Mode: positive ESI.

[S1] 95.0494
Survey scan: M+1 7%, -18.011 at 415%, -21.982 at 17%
55.0547: 150
67.0545: 98 C5H7+ (loss of CO)
81.8791: 102
95.0494: 999 C6H7O+ (precursor)
Ion formula C6H7O+; adduct and structure open. Estimated probability 0.95. Retention 14.4 min. Energy setting: 30.
Candidates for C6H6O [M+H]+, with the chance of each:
- 3-methylpenta-1,2,4-trien-1-one, C=CC(C)=C=C=O (12%)
- 3-cyclopropylideneprop-2-enal, O=CC=C=C1CC1 (5%)
- 2-methyltricyclo[1.1.0.02,4]butane-1-carbaldehyde, CC12C3C1C32C=O (4%)
- none of these (79%)

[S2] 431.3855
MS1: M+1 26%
55.9710: 152
67.0545: 214 C5H7+
76.0989: 161
81.0699: 623 C6H9+
82.0011: 172
93.0698: 158 C7H9+
95.0856: 622 C7H11+
109.1015: 255 C8H13+
135.1165: 172 C10H15+
163.1487: 202 C12H19+
173.1333: 200 C13H17+
175.1493: 244 C13H19+
197.1647: 999 C11H21N2O+
228.1964: 314 C13H26NO2+
The ion is best explained as C24H51N2O4+. Retention 14.5 min. Energy setting: 30.

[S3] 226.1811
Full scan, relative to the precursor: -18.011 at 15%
67.0544: 546 C5H7+ (loss of C8H17NO2)
69.0704: 118 C5H9+ (loss of C8H15NO2)
79.0543: 150 C6H7+ (loss of C7H17NO2)
81.0701: 999 C6H9+ (loss of C7H15NO2)
83.0859: 158 C6H11+ (loss of C7H13NO2)
93.0698: 262 C7H9+ (loss of C6H15NO2)
95.0860: 880 C7H11+ (loss of C6H13NO2)
97.0650: 164 C6H9O+ (loss of C7H15NO)
97.1009: 150 C7H13+ (loss of C6H11NO2)
107.0860: 263 C8H11+ (loss of C5H13NO2)
111.0803: 169 C7H11O+ (loss of C6H13NO)
121.1012: 161 C9H13+ (loss of C4H11NO2)
131.0865: 218 C10H11+ (loss of C3H13NO2)
147.1169: 120 C11H15+ (loss of C2H9NO2)
163.1492: 207 C12H19+ (loss of CH5NO2)
173.1331: 935 C13H17+ (loss of 2 H2O + NH3)
180.1750: 196 C12H22N+ (loss of CH2O2)
191.1433: 175 C13H19O+ (loss of H2O + NH3)
209.1539: 238 C13H21O2+ (loss of NH3)
226.1815: 960 C13H24NO2+ (precursor)
Ion formula C13H24NO2+; adduct and structure open. Estimated probability 1.00. Retention 14.5 min. Energy setting: 30.

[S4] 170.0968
92.0498: 28 C6H6N+ (loss of C6H6)
93.0577: 51 C6H7N+•
95.0493: 22
107.1148: 13
132.1554: 11
141.0007: 13
170.0970: 999 C12H12N+ (precursor)
Ion formula C12H12N+; adduct and structure open. Estimated probability 1.00. Retention 14.5 min. Energy setting: 30.

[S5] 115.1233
55.0547: 108 C4H7+ (loss of C2H8N2)
72.0809: 999 C4H10N+ (loss of C2H5N)
73.9569: 74
Ion formula C6H15N2+; adduct and structure open. Estimated probability 1.00. Retention 14.5 min. Energy setting: 30.
Candidates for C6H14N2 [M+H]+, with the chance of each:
- 1-ethylpiperazine, CCN1CCNCC1 (7%)
- 1,2-diethyl-3-methyldiaziridine, CCN1C(C)N1CC (4%)
- none of these (89%)

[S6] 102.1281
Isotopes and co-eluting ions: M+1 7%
58.0655: 75 C3H8N+ (loss of C3H8)
60.0812: 116 C3H10N+ (loss of C3H6)
72.0808: 16 C4H10N+ (loss of C2H6)
74.0603: 27
74.0967: 178 C4H12N+ (loss of C2H4)
102.1281: 999 C6H16N+ (precursor)
Ion formula C6H16N+; adduct and structure open. Estimated probability 1.00. Retention 14.5 min. Energy setting: 30.

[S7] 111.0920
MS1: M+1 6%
69.0705: 10 C5H9+ (loss of CH2N2)
70.0654: 225 C4H8N+ (loss of C2H3N)
111.0920: 999 C6H11N2+ (precursor)
Ion formula C6H11N2+; adduct and structure open. Estimated probability 1.00. Retention 14.5 min. Energy setting: 30.

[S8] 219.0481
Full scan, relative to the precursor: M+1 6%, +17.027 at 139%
53.0390: 158 C4H5+ (loss of C8H6O2S)
77.0390: 55 C6H5+ (loss of C6H6O2S)
95.0494: 651 C6H7O+ (loss of C6H4OS)
105.0451: 175
141.0010: 957 C6H5O2S+ (loss of C6H6)
219.0482: 999 C12H11O2S+ (precursor)
Ion formula C12H11O2S+; adduct and structure open. Estimated probability 1.00. Retention 14.5 min. Energy setting: 30.

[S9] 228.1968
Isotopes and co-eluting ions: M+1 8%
55.0547: 107 C4H7+ (loss of C9H19NO2)
67.0545: 234 C5H7+ (loss of C8H19NO2)
69.0702: 106 C5H9+ (loss of C8H17NO2)
81.0701: 483 C6H9+ (loss of C7H17NO2)
83.0858: 535 C6H11+ (loss of C7H15NO2)
85.0647: 63 C5H9O+ (loss of C8H17NO)
95.0858: 999 C7H11+ (loss of C6H15NO2)
97.0654: 84 C6H9O+ (loss of C7H17NO)
97.1015: 301 C7H13+ (loss of C6H13NO2)
109.1018: 763 C8H13+ (loss of C5H13NO2)
111.0809: 105 C7H11O+ (loss of C6H15NO)
119.0861: 99 C9H11+ (loss of C4H15NO2)
123.1169: 58 C9H15+ (loss of C4H11NO2)
133.1016: 109 C10H13+ (loss of C3H13NO2)
141.0009: 302
151.1493: 96 C11H19+ (loss of C2H7NO2)
170.0275: 119
172.0428: 108
175.1486: 684 C13H19+ (loss of 2 H2O + NH3)
193.1594: 435 C13H21O+ (loss of H2O + NH3)
211.1698: 98 C13H23O2+ (loss of NH3)
228.1978: 265 C13H26NO2+ (precursor)
Ion formula C13H26NO2+; adduct and structure open. Estimated probability 1.00. Retention 14.5 min. Energy setting: 30.

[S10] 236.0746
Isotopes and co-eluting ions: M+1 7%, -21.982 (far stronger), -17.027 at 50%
62.0113: 55
95.0496: 66 C6H7O+ (loss of C6H7NOS)
141.0007: 292 C6H5O2S+ (piece *S(=O)(=O)c1ccccc1)
169.8722: 70
219.0478: 999 C12H11O2S+ (loss of NH3)
Best structure, with high confidence: Diphenylsulfone, O=S(=O)(c1ccccc1)c1ccccc1 (C12H10O2S, [M+NH4]+). Estimated probability 0.95. Retention 14.5 min. Energy setting: 30.
Candidates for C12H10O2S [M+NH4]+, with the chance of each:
- Diphenylsulfone, O=S(=O)(c1ccccc1)c1ccccc1 (95%)
- none of these (5%)

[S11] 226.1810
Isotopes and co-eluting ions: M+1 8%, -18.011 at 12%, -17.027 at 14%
67.0546: 366 C5H7+ (loss of C8H17NO2)
69.0701: 122 C5H9+ (loss of C8H15NO2)
81.0702: 999 C6H9+ (loss of C7H15NO2)
83.0855: 211 C6H11+ (loss of C7H13NO2)
91.0546: 94 C7H7+ (loss of C6H17NO2)
93.0703: 196 C7H9+ (loss of C6H15NO2)
95.0855: 752 C7H11+ (loss of C6H13NO2)
107.0857: 421 C8H11+ (loss of C5H13NO2)
121.1016: 161 C9H13+ (loss of C4H11NO2)
125.0966: 119 C8H13O+ (loss of C5H11NO)
131.0857: 195 C10H11+ (loss of C3H13NO2)
149.1325: 169 C11H17+ (loss of C2H7NO2)
150.8589: 95
163.1487: 467 C12H19+ (loss of CH5NO2)
173.1328: 809 C13H17+ (loss of 2 H2O + NH3)
191.1439: 171 C13H19O+ (loss of H2O + NH3)
209.1546: 201 C13H21O2+ (loss of NH3)
226.1808: 636 C13H24NO2+ (precursor)
Ion formula C13H24NO2+; adduct and structure open. Estimated probability 0.98. Retention 14.5 min. Energy setting: 30.

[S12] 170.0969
61.9653: 10
68.9738: 12
92.0499: 27 C6H6N+ (loss of C6H6)
93.0577: 51 C6H7N+•
95.9028: 12
141.0008: 15
170.0970: 999 C12H12N+ (precursor)
Ion formula C12H12N+; adduct and structure open. Estimated probability 1.00. Retention 14.5 min. Energy setting: 30.

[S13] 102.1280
58.0656: 36 C3H8N+ (loss of C3H8)
60.0811: 111 C3H10N+ (loss of C3H6)
74.0603: 29
74.0966: 150 C4H12N+ (loss of C2H4)
96.9898: 15
102.1280: 999 C6H16N+ (precursor)
Ion formula C6H16N+; adduct and structure open. Class: Organonitrogen compounds. Estimated probability 1.00. Retention 14.5 min. Energy setting: 30.

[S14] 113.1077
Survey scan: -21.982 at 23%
70.0655: 999 C4H8N+ (loss of C2H5N)
96.0810: 726 C6H10N+ (loss of NH3)
113.1076: 346 C6H13N2+ (precursor)
Ion C6H13N2+, likely [M+H]+ of C6H12N2; structure open. Estimated probability 0.95. Retention 14.5 min. Energy setting: 30.

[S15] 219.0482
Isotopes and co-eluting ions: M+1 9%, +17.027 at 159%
53.0390: 187 C4H5+ (loss of C8H6O2S)
77.0390: 38
95.0494: 650 C6H7O+ (loss of C6H4OS)
105.0451: 205
141.0009: 999 C6H5O2S+ (loss of C6H6)
219.0482: 962 C12H11O2S+ (precursor)
Ion formula C12H11O2S+; adduct and structure open. Class: Benzene and substituted derivatives. Estimated probability 1.00. Retention 14.5 min. Energy setting: 30.

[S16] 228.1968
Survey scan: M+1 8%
55.0547: 219 C4H7+ (loss of C9H19NO2)
67.0545: 240 C5H7+ (loss of C8H19NO2)
69.0702: 289 C5H9+ (loss of C8H17NO2)
81.0701: 437 C6H9+ (loss of C7H17NO2)
83.0857: 404 C6H11+ (loss of C7H15NO2)
93.0702: 92 C7H9+ (loss of C6H17NO2)
95.0859: 999 C7H11+ (loss of C6H15NO2)
97.1016: 427 C7H13+ (loss of C6H13NO2)
109.0653: 62 C7H9O+ (loss of C6H17NO)
109.1015: 580 C8H13+ (loss of C5H13NO2)
119.0858: 96 C9H11+ (loss of C4H15NO2)
123.1177: 76 C9H15+ (loss of C4H11NO2)
133.1021: 129 C10H13+ (loss of C3H13NO2)
137.0962: 65
141.0011: 367
147.1172: 72 C11H15+ (loss of C2H11NO2)
149.1332: 103 C11H17+ (loss of C2H9NO2)
151.1120: 69 C10H15O+ (loss of C3H11NO)
151.1483: 103 C11H19+ (loss of C2H7NO2)
170.0265: 89
172.0444: 79
175.1483: 815 C13H19+ (loss of 2 H2O + NH3)
193.1589: 425 C13H21O+ (loss of H2O + NH3)
211.1695: 134 C13H23O2+ (loss of NH3)
228.1973: 235 C13H26NO2+ (precursor)
Ion formula C13H26NO2+; adduct and structure open. Estimated probability 1.00. Retention 14.5 min. Energy setting: 30.

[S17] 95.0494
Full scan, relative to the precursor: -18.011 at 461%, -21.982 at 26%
53.0390: 137 C4H5+ (loss of C2H2O)
58.0330: 110
67.0546: 186 C5H7+ (loss of CO)
95.0498: 999 C6H7O+ (precursor)
Ion formula C6H7O+; adduct and structure open. Estimated probability 0.96. Retention 14.6 min. Energy setting: 30.
Candidates, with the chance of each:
- 2-(2-methylidenecyclopropylidene)acetaldehyde, C=C1CC1=CC=O as [M+H]+ (6%)
- 5-Methylfurfuryl alcohol, Cc1ccc(CO)o1 as [M+H-H2O]+ (4%)
- 3-methylpenta-1,2,4-trien-1-one, C=CC(C)=C=C=O as [M+H]+ (4%)
- hex-1-en-4-yn-1-one, CC#CCC=C=O as [M+H]+ (3%)
- none of these (83%)

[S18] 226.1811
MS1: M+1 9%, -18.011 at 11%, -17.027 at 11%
51.9530: 102
57.0703: 141 C4H9+ (loss of C9H15NO2)
67.0544: 204 C5H7+ (loss of C8H17NO2)
81.0700: 822 C6H9+ (loss of C7H15NO2)
83.0858: 417 C6H11+ (loss of C7H13NO2)
91.0549: 135 C7H7+ (loss of C6H17NO2)
93.0701: 238 C7H9+ (loss of C6H15NO2)
95.0859: 999 C7H11+ (loss of C6H13NO2)
97.0651: 136 C6H9O+ (loss of C7H15NO)
97.1013: 128 C7H13+ (loss of C6H11NO2)
107.0858: 452 C8H11+ (loss of C5H13NO2)
109.0909: 93
110.1468: 100
111.0806: 145 C7H11O+ (loss of C6H13NO)
113.9335: 111
121.1010: 157 C9H13+ (loss of C4H11NO2)
131.0862: 252 C10H11+ (loss of C3H13NO2)
147.1173: 145 C11H15+ (loss of C2H9NO2)
149.1328: 113 C11H17+ (loss of C2H7NO2)
163.1488: 512 C12H19+ (loss of CH5NO2)
173.1333: 890 C13H17+ (loss of 2 H2O + NH3)
180.1750: 465 C12H22N+ (loss of CH2O2)
191.1441: 206 C13H19O+ (loss of H2O + NH3)
209.1541: 215 C13H21O2+ (loss of NH3)
226.1805: 854 C13H24NO2+ (precursor)
Ion formula C13H24NO2+; adduct and structure open. Estimated probability 0.99. Retention 14.6 min. Energy setting: 30.

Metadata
Source: Homo sapiens
MS platform: Thermo Q Exactive Plus Orbitrap
Sample: material: jejunum lumen supernatant; time: time point 8; method: HILIC, positive mode; factor: Time point 8
Study: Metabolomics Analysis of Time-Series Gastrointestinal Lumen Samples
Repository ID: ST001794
